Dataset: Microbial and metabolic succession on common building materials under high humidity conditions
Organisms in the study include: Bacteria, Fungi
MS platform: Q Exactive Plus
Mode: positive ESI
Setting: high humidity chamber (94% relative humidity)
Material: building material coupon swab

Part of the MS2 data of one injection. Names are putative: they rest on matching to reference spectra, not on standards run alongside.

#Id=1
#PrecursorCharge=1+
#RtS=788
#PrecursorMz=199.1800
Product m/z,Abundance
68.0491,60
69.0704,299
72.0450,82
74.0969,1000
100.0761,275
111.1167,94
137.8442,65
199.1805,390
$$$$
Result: Tentative composition C11H23N2O+.
Peak formulas, by exact mass: m/z 199.1805 precursor; m/z 111.1167 C8H15+ loss of C3H8N2O; m/z 100.0761 C5H10NO+ loss of C6H13N; m/z 74.0969 C4H12N+ loss of C7H11NO; m/z 72.0450 C3H6NO+ loss of C8H17N; m/z 69.0704 C5H9+ loss of C6H14N2O; m/z 68.0491 C4H6N+ loss of C7H17NO
Chance of each structure for C11H22N2O [M+H]+: N-(2,2,6,6-tetramethylpiperidin-4-yl)acetamide, CC(=O)NC1CC(C)(C)NC(C)(C)C1 (14%); 3-cyclohexyl-1,1-diethylurea, CCN(CC)C(=O)NC1CCCCC1 (5%); none of these (81%)

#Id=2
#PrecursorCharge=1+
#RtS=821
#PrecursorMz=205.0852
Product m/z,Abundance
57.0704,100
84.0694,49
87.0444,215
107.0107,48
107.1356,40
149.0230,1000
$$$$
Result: The ion is C12H13O3+.
Peak formulas, by exact mass: m/z 149.0230 C8H5O3+ loss of C4H8; m/z 87.0444 C4H7O2+ loss of C8H6O; m/z 57.0704 C4H9+ loss of C8H4O3

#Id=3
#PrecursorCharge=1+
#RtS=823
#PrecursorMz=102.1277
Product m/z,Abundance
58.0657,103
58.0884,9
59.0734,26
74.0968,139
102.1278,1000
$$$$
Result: Likely formula C6H15N ([M+H]+, ion C6H16N+). Likely class: Organonitrogen compounds.
Peak formulas, by exact mass: m/z 102.1278 precursor; m/z 74.0968 C4H12N+ loss of C2H4; m/z 58.0657 C3H8N+ loss of C3H8
Chance of each structure for C6H15N [M+H]+: Triethylamine, CCN(CC)CC (30%); hexylamine, CCCCCCN (30%); none of these (40%)

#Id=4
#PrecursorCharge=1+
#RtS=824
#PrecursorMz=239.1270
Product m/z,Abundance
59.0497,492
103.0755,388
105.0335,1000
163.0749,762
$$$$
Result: Likely formula C13H18O4 ([M+H]+, ion C13H19O4+).
Peak formulas, by exact mass: m/z 163.0749 C10H11O2+ loss of C3H8O2; m/z 105.0335 C7H5O+ loss of C6H14O3; m/z 103.0755 C5H11O2+ loss of C8H8O2; m/z 59.0497 C3H7O+ loss of C10H12O3
Chance of each structure for C13H18O4 [M+H]+: 2-[2-(2-methoxyethoxy)ethoxy]-1-phenylethanone, COCCOCCOCC(=O)c1ccccc1 (14%); 1-(2-hydroxypropoxy)propan-2-yl benzoate, CC(O)COCC(C)OC(=O)c1ccccc1 (9%); none of these (77%)

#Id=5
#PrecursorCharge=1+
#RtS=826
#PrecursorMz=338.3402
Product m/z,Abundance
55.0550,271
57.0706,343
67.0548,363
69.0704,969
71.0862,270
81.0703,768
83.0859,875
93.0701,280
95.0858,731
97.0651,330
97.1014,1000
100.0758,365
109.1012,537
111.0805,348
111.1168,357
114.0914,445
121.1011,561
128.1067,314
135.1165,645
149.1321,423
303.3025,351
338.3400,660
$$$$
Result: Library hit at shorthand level: FA 22:1 amide | C22H43NO | [M+H]+. Class: fatty acid amide.
Peak formulas, by exact mass: m/z 338.3400 precursor; m/z 149.1321 C11H17+ loss of C11H27NO; m/z 135.1165 C10H15+; m/z 128.1067 C7H14NO+; m/z 121.1011 C9H13+; m/z 114.0914 C6H12NO+; m/z 111.1168 C8H15+; m/z 111.0805 C7H11O+; m/z 109.1012 C8H13+; m/z 100.0758 C5H10NO+; m/z 97.1014 C7H13+; m/z 97.0651 C6H9O+; m/z 95.0858 C7H11+; m/z 93.0701 C7H9+; m/z 83.0859 C6H11+; m/z 81.0703 C6H9+; m/z 71.0862 C5H11+; m/z 69.0704 C5H9+; m/z 67.0548 C5H7+; m/z 57.0706 C4H9+

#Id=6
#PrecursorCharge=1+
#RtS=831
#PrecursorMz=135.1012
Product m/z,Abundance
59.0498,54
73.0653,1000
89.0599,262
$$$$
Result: The ion is C6H15O3+. Likely class: Organooxygen compounds.
Peak formulas, by exact mass: m/z 89.0599 C4H9O2+ loss of C2H6O; m/z 73.0653 C4H9O+ loss of C2H6O2; m/z 59.0498 C3H7O+ loss of C3H8O2

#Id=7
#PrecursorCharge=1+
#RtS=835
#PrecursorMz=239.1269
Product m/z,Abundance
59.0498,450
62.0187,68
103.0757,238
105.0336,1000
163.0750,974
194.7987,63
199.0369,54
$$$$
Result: Likely formula C13H18O4 ([M+H]+, ion C13H19O4+).
Peak formulas, by exact mass: m/z 163.0750 C10H11O2+ loss of C3H8O2; m/z 105.0336 C7H5O+ loss of C6H14O3; m/z 103.0757 C5H11O2+ loss of C8H8O2; m/z 59.0498 C3H7O+ loss of C10H12O3
Chance of each structure for C13H18O4 [M+H]+: 2-[2-(2-methoxyethoxy)ethoxy]-1-phenylethanone, COCCOCCOCC(=O)c1ccccc1 (14%); 1-(2-hydroxypropoxy)propan-2-yl benzoate, CC(O)COCC(C)OC(=O)c1ccccc1 (9%); none of these (77%)

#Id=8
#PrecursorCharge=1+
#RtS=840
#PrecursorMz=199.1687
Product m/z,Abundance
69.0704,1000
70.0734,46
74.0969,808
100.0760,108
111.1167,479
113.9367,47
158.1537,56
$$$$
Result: Likely formula C12H22O2 ([M+H]+, ion C12H23O2+).
Peak formulas, by exact mass: m/z 111.1167 C8H15+ loss of C4H8O2; m/z 69.0704 C5H9+ loss of C7H14O2

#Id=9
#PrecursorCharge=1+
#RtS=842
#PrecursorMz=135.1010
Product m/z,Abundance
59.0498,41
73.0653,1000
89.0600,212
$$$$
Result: The ion is C6H15O3+. Likely class: Organooxygen compounds.
Peak formulas, by exact mass: m/z 89.0600 C4H9O2+ loss of C2H6O; m/z 73.0653 C4H9O+ loss of C2H6O2; m/z 59.0498 C3H7O+ loss of C3H8O2

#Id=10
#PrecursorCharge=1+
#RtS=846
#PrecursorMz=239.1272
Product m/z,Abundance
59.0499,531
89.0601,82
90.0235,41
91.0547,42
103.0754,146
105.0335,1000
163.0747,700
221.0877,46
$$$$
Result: Likely formula C13H18O4 ([M+H]+, ion C13H19O4+).
Peak formulas, by exact mass: m/z 163.0747 C10H11O2+ loss of C3H8O2; m/z 105.0335 C7H5O+ loss of C6H14O3; m/z 103.0754 C5H11O2+ loss of C8H8O2; m/z 91.0547 C7H7+ loss of C6H12O4; m/z 89.0601 C4H9O2+ loss of C9H10O2; m/z 59.0499 C3H7O+ loss of C10H12O3
Chance of each structure for C13H18O4 [M+H]+: 2-[2-(2-methoxyethoxy)ethoxy]-1-phenylethanone, COCCOCCOCC(=O)c1ccccc1 (14%); 1-(2-hydroxypropoxy)propan-2-yl benzoate, CC(O)COCC(C)OC(=O)c1ccccc1 (9%); none of these (77%)

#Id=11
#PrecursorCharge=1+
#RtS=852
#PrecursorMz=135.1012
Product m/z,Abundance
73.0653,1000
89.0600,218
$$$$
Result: The ion is C6H15O3+. Likely class: Organooxygen compounds.
Peak formulas, by exact mass: m/z 89.0600 C4H9O2+ loss of C2H6O; m/z 73.0653 C4H9O+ loss of C2H6O2

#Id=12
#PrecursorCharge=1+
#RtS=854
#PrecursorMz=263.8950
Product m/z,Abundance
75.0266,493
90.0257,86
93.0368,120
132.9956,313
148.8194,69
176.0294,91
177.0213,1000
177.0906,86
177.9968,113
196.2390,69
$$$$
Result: Unknown.

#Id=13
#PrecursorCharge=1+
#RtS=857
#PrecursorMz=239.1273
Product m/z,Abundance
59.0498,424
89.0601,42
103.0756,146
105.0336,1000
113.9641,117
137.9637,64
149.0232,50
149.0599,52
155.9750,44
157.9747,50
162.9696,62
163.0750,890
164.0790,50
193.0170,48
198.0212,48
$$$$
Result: Likely formula C13H18O4 ([M+H]+, ion C13H19O4+).
Peak formulas, by exact mass: m/z 163.0750 C10H11O2+ loss of C3H8O2; m/z 149.0599 C9H9O2+ loss of C4H10O2; m/z 105.0336 C7H5O+ loss of C6H14O3; m/z 103.0756 C5H11O2+ loss of C8H8O2; m/z 89.0601 C4H9O2+ loss of C9H10O2; m/z 59.0498 C3H7O+ loss of C10H12O3
Chance of each structure for C13H18O4 [M+H]+: 2-[2-(2-methoxyethoxy)ethoxy]-1-phenylethanone, COCCOCCOCC(=O)c1ccccc1 (14%); 1-(2-hydroxypropoxy)propan-2-yl benzoate, CC(O)COCC(C)OC(=O)c1ccccc1 (9%); none of these (77%)

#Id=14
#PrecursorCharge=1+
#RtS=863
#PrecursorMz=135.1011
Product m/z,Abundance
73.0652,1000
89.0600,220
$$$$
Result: The ion is C6H15O3+. Likely class: Organooxygen compounds.
Peak formulas, by exact mass: m/z 89.0600 C4H9O2+ loss of C2H6O; m/z 73.0652 C4H9O+ loss of C2H6O2

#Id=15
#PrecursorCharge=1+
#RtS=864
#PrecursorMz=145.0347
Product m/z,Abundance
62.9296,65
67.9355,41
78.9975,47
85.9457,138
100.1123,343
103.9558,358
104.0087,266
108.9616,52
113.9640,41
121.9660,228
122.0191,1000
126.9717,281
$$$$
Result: No confident match or formula.

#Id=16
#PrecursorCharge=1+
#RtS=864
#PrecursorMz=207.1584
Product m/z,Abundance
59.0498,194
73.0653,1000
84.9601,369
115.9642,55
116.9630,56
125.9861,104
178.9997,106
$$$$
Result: Likely formula C10H22O4 ([M+H]+, ion C10H23O4+). Likely class: Organooxygen compounds.
Peak formulas, by exact mass: m/z 73.0653 C4H9O+ loss of C6H14O3; m/z 59.0498 C3H7O+ loss of C7H16O3
Chance of each structure for C10H22O4 [M+H]+: COCC(C)OCC(C)OCC(C)O (29%); 2-[2-(2-methoxypropoxy)propoxy]propan-1-ol, COC(C)COC(C)COC(C)CO (11%); 2-[1-(1-methoxypropan-2-yloxy)propan-2-yloxy]propan-1-ol, COCC(C)OCC(C)OC(C)CO (4%); 1-[1-(2-methoxypropoxy)propan-2-yloxy]propan-2-ol, COC(C)COCC(C)OCC(C)O (4%); none of these (52%)

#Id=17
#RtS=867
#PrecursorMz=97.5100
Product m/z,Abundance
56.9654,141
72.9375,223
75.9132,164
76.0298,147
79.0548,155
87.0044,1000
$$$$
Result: No confident match or formula.

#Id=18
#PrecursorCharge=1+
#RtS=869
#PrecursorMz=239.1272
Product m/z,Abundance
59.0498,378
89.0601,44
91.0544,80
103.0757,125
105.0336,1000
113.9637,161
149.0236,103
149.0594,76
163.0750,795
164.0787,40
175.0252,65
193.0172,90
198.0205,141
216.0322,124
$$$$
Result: Likely formula C13H18O4 ([M+H]+, ion C13H19O4+).
Peak formulas, by exact mass: m/z 163.0750 C10H11O2+ loss of C3H8O2; m/z 149.0594 C9H9O2+ loss of C4H10O2; m/z 105.0336 C7H5O+ loss of C6H14O3; m/z 103.0757 C5H11O2+ loss of C8H8O2; m/z 91.0544 C7H7+ loss of C6H12O4; m/z 89.0601 C4H9O2+ loss of C9H10O2; m/z 59.0498 C3H7O+ loss of C10H12O3
Chance of each structure for C13H18O4 [M+H]+: 2-[2-(2-methoxyethoxy)ethoxy]-1-phenylethanone, COCCOCCOCC(=O)c1ccccc1 (14%); 1-(2-hydroxypropoxy)propan-2-yl benzoate, CC(O)COCC(C)OC(=O)c1ccccc1 (9%); none of these (77%)

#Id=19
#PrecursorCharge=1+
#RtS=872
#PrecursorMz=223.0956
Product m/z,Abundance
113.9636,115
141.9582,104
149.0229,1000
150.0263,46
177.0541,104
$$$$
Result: [M+H]+ of C12H14O4: Diethyl phthalate, CCOC(=O)c1ccccc1C(=O)OCC. Likely class: Benzene and substituted derivatives.
Peak formulas, by exact mass: m/z 177.0541 C10H9O3+ loss of C2H6O; m/z 149.0229 C8H5O3+ loss of C4H10O
Chance of each structure for C12H14O4 [M+H]+: Diethyl phthalate, CCOC(=O)c1ccccc1C(=O)OCC (95%); none of these (5%)

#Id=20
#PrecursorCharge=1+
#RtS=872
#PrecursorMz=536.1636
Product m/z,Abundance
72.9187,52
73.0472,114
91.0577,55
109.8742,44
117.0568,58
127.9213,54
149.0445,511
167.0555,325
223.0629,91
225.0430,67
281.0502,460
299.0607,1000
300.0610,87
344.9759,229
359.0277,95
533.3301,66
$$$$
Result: Unknown.

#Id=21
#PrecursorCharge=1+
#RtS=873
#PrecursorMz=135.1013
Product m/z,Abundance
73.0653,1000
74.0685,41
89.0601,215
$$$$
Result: The ion is C6H15O3+. Likely class: Organooxygen compounds.
Peak formulas, by exact mass: m/z 89.0601 C4H9O2+ loss of C2H6O; m/z 73.0653 C4H9O+ loss of C2H6O2

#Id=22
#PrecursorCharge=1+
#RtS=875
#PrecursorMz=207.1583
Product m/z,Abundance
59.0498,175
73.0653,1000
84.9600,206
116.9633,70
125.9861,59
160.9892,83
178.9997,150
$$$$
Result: Likely formula C10H22O4 ([M+H]+, ion C10H23O4+). Likely class: Organooxygen compounds.
Peak formulas, by exact mass: m/z 73.0653 C4H9O+ loss of C6H14O3; m/z 59.0498 C3H7O+ loss of C7H16O3
Chance of each structure for C10H22O4 [M+H]+: COCC(C)OCC(C)OCC(C)O (42%); 2-[2-(2-methoxypropoxy)propoxy]propan-1-ol, COC(C)COC(C)COC(C)CO (8%); 1-[2-(2-methoxypropoxy)propoxy]propan-2-ol, COC(C)COC(C)COCC(C)O (4%); 1-[2-(1-methoxypropan-2-yloxy)propoxy]propan-2-ol, COCC(C)OC(C)COCC(C)O (3%); 1-[1-(2-methoxypropoxy)propan-2-yloxy]propan-2-ol, COC(C)COCC(C)OCC(C)O (3%); none of these (40%)

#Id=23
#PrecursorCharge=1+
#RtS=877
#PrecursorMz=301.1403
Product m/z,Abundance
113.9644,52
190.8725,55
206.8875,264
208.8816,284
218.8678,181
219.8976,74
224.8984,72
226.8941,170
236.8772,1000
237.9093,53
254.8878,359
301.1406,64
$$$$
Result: Not annotated.

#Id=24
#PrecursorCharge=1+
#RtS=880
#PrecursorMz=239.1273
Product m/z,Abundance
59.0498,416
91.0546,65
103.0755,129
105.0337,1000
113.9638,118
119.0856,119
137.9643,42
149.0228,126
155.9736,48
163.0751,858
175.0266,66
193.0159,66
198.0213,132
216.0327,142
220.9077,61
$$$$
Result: Likely formula C13H18O4 ([M+H]+, ion C13H19O4+).
Peak formulas, by exact mass: m/z 163.0751 C10H11O2+ loss of C3H8O2; m/z 119.0856 C9H11+ loss of C4H8O4; m/z 105.0337 C7H5O+ loss of C6H14O3; m/z 103.0755 C5H11O2+ loss of C8H8O2; m/z 91.0546 C7H7+ loss of C6H12O4; m/z 59.0498 C3H7O+ loss of C10H12O3
Chance of each structure for C13H18O4 [M+H]+: 2-[2-(2-methoxyethoxy)ethoxy]-1-phenylethanone, COCCOCCOCC(=O)c1ccccc1 (14%); 1-(2-hydroxypropoxy)propan-2-yl benzoate, CC(O)COCC(C)OC(=O)c1ccccc1 (9%); none of these (77%)

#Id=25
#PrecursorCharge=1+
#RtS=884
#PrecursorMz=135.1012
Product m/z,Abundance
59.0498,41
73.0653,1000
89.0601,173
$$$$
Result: The ion is C6H15O3+. Likely class: Organooxygen compounds.
Peak formulas, by exact mass: m/z 89.0601 C4H9O2+ loss of C2H6O; m/z 73.0653 C4H9O+ loss of C2H6O2; m/z 59.0498 C3H7O+ loss of C3H8O2
